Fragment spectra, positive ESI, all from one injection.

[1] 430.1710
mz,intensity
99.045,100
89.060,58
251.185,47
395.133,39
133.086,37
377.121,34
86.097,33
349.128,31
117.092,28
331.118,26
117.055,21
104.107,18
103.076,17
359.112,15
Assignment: Ion formula C19H28NO10+; adduct and structure open. tR 245 s.
Peak assignments: 89.060 C4H9O2+; 99.045 C5H7O2+; 103.076 C5H11O2+; 117.055 C5H9O3+; 117.092 C6H13O2+; 133.086 C6H13O3+; 331.118 C18H19O6+ loss of CH9NO4; 349.128 C18H21O7+ loss of CH7NO3; 359.112 C19H19O7+ loss of H9NO3

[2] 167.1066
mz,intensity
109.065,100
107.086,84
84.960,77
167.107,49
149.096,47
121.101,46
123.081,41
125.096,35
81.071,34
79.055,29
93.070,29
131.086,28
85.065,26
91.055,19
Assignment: Ion formula C10H15O2+; adduct and structure open. tR 249 s.
Peak assignments: 79.055 C6H7+ loss of C4H8O2; 81.071 C6H9+ loss of C4H6O2; 85.065 C5H9O+ loss of C5H6O; 91.055 C7H7+ loss of C3H8O2; 93.070 C7H9+ loss of C3H6O2; 107.086 C8H11+ loss of C2H4O2; 109.065 C7H9O+ loss of C3H6O; 121.101 C9H13+ loss of CH2O2; 123.081 C8H11O+ loss of C2H4O; 125.096 C8H13O+ loss of C2H2O; 131.086 C10H11+ loss of 2 H2O; 149.096 C10H13O+ loss of H2O; 167.107 precursor

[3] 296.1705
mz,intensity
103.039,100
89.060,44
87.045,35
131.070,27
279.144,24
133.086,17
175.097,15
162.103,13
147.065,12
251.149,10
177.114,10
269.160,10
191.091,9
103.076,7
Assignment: No confident match or formula. tR 223 s.

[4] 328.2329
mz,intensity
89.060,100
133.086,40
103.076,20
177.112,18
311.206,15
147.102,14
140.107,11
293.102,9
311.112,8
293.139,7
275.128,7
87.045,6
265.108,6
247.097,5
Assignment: Ion C14H34NO7+, likely [M+NH4]+ of C14H30O7; structure open. Likely class: Organooxygen compounds. tR 250 s.
Peak assignments: 87.045 C4H7O2+; 89.060 C4H9O2+; 103.076 C5H11O2+; 133.086 C6H13O3+; 147.102 C7H15O3+; 177.112 C8H17O4+; 311.206 C14H31O7+ loss of NH3
Ranked candidates for C14H30O7 [M+NH4]+: OCCCOCCOCCOCCOCCOCCCO: 0.10; OCCCOCCCOCCOCCOCCOCCO (in silico): 0.05; CC(O)COC(C)COCCOCCOCCOCCO (in silico): 0.04; not listed: 0.81

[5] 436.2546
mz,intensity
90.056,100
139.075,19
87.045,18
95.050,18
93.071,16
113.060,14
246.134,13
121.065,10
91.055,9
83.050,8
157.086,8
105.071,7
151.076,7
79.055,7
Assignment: The ion is best explained as C20H38NO9+. tR 213 s.
Peak assignments: 79.055 C6H7+; 83.050 C5H7O+; 87.045 C4H7O2+; 90.056 C3H8NO2+; 91.055 C7H7+; 93.071 C7H9+; 95.050 C6H7O+; 105.071 C8H9+; 113.060 C6H9O2+; 121.065 C8H9O+; 139.075 C8H11O2+; 151.076 C9H11O2+; 157.086 C8H13O3+; 246.134 C11H20NO5+

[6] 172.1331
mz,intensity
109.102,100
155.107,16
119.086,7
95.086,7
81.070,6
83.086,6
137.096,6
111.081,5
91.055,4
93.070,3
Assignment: Ion formula C9H18NO2+; adduct and structure open. tR 252 s.
Peak assignments: 81.070 C6H9+ loss of C3H9NO2; 83.086 C6H11+ loss of C3H7NO2; 95.086 C7H11+ loss of C2H7NO2; 109.102 C8H13+ loss of CH5NO2; 111.081 C7H11O+ loss of C2H7NO; 119.086 C9H11+ loss of 2 H2O + NH3; 137.096 C9H13O+ loss of H2O + NH3; 155.107 C9H15O2+ loss of NH3

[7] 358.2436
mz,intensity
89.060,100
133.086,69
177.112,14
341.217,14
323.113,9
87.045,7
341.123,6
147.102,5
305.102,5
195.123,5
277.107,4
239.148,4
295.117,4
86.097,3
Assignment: Ion C15H36NO8+, likely [M+NH4]+ of C15H32O8; structure open. Likely class: Organooxygen compounds. tR 234 s.
Peak assignments: 87.045 C4H7O2+; 89.060 C4H9O2+; 133.086 C6H13O3+; 147.102 C7H15O3+; 177.112 C8H17O4+; 195.123 C8H19O5+; 341.217 C15H33O8+ loss of NH3
Ranked candidates for C15H32O8 [M+NH4]+: COCCOCCOCCOCCOCCOCCOCCO: 0.08; OCCCOCCOCCOCCOCCOCCOCCO: 0.05; not listed: 0.87

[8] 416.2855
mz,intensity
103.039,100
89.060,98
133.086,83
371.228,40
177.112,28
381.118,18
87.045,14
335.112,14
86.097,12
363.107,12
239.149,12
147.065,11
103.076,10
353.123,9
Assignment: Ion C18H42NO9+, likely [M+NH4]+ of C18H38O9; structure open. Likely class: Organooxygen compounds. tR 221 s.
Peak assignments: 87.045 C4H7O2+; 89.060 C4H9O2+; 103.039 C4H7O3+; 103.076 C5H11O2+; 133.086 C6H13O3+; 147.065 C6H11O4+; 177.112 C8H17O4+; 239.149 C10H23O6+; 371.228 C16H35O9+ loss of C2H7N

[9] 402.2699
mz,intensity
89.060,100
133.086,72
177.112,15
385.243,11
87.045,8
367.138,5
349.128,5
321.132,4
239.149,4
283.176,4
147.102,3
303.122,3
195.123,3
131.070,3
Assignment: Ion C17H40NO9+, likely [M+NH4]+ of C17H36O9; structure open. Likely class: Organooxygen compounds. tR 247 s.
Peak assignments: 87.045 C4H7O2+; 89.060 C4H9O2+; 133.086 C6H13O3+; 177.112 C8H17O4+; 239.149 C10H23O6+; 385.243 C17H37O9+ loss of NH3

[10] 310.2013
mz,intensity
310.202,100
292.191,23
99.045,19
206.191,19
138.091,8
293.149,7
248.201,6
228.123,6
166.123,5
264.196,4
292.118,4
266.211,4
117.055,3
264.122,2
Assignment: Ion formula C17H28NO4+; adduct and structure open. tR 244 s.
Peak assignments: 99.045 C5H7O2+; 117.055 C5H9O3+; 138.091 C8H12NO+; 166.123 C10H16NO+; 206.191 C14H24N+; 228.123 C11H18NO4+ loss of C6H10; 248.201 C16H26NO+ loss of CH2O3; 264.196 C16H26NO2+ loss of CH2O2; 266.211 C16H28NO2+ loss of CO2; 292.191 C17H26NO3+ loss of H2O; 310.202 precursor

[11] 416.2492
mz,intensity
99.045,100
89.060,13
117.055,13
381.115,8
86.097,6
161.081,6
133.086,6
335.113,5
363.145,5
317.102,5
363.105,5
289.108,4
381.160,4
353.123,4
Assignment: Ion C17H38NO10+, likely [M+NH4]+ of C17H34O10; structure open. tR 240 s.
Peak assignments: 89.060 C4H9O2+; 99.045 C5H7O2+; 117.055 C5H9O3+; 133.086 C6H13O3+; 161.081 C7H13O4+

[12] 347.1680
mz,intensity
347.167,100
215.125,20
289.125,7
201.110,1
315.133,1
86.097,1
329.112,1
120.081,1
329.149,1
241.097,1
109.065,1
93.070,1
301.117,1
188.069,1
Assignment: Unknown. tR 222 s.

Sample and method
Source given for the study: environmental samples
Instrument: Q Exactive
Preparation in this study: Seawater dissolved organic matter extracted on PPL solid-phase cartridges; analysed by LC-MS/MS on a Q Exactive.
Run details: extract: PPL solid phase extraction; material: seawater dissolved organic matter (PPL extract); setting: coastal survey (SMART)
Project: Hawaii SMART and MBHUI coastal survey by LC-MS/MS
Keywords: DOM, Hawaii, Non-targeted LC-MS/MS
